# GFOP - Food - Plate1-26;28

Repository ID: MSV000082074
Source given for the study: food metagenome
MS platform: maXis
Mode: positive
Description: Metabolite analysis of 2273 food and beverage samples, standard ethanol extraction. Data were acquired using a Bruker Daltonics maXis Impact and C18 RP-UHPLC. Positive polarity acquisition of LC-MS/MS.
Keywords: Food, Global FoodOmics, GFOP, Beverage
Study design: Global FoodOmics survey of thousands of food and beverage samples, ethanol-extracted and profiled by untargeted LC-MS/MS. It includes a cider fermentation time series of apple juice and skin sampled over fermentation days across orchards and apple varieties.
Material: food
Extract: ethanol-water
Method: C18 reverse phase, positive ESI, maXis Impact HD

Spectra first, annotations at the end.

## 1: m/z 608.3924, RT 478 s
109.1014 168 C8H13+
155.1064 90 C9H15O2+
173.1175 73 C9H17O3+
198.1488 57 C11H20NO2+
229.1422 54
239.2353 53
467.3135 50 C23H48O7P+ (loss of C7H11NO2)
467.3730 999 C28H51O5+ (loss of C2H8NO4P)
468.3756 419
469.3792 69
## 2: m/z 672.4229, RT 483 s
146.9821 212 C2H5NaO4P+
184.0746 653
467.3704 148 C26H52NaO5+
489.3546 999 C28H50NaO5+ (loss of C5H14NO4P)
490.3606 265
491.3624 89
613.3479 689 C30H55NaO9P+ (loss of C3H9N)
614.3530 236
669.4435 77
672.4222 406 precursor
## 3: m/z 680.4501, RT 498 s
124.9977 47
184.0725 999 C5H15NO4P+
185.0782 139
677.4581 29
680.4554 102 precursor
## 4: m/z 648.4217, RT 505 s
149.1339 106
177.1230 46
184.0735 145 C5H15NO4P+
239.2371 53 C16H31O+
269.1738 65 C15H25O4+
507.4044 999 C31H55O5+ (loss of C2H8NO4P)
508.4048 484
630.4112 73 C33H61NO8P+ (loss of H2O)
## 5: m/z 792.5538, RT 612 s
117.0889 79
175.1369 102
184.0728 701 C5H15NO4P+
185.0785 101
195.0030 598
599.5062 129
600.5062 103
651.5342 999 C43H71O4+ (loss of C2H8NO4P)
652.5329 482
653.5405 119
## 6: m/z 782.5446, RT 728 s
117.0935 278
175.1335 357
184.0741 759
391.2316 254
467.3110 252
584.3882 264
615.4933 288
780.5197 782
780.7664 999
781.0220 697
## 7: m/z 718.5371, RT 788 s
282.2773 50
306.2810 161
308.2933 61
339.2849 44
574.4956 65 C33H69NO4P+ (loss of C6H8O4)
575.4996 61
577.5201 999 C37H69O4+ (loss of C2H8NO4P)
578.5211 409
579.5234 86
601.5171 52

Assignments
1 (608.3924): Composition C30H59NO9P+; not identified further. Likely class: Glycerophospholipids.
2 (672.4229): Lipid PC 25:1;O (C33H64NO9P, [M+Na]+); chains and positions are not fixed.
3 (680.4501): Composition C34H67NO10P+; not identified further. Likely class: Glycerophospholipids.
4 (648.4217): Composition C33H63NO9P+; not identified further.
5 (792.5538): Composition C45H79NO8P+; not identified further. Likely class: Glycerophospholipids.
6 (782.5446): Not annotated.
7 (718.5371): Level 3: PE 34:1 | C39H76NO8P | [M+H]+. Sum composition; the individual chains are not resolved.
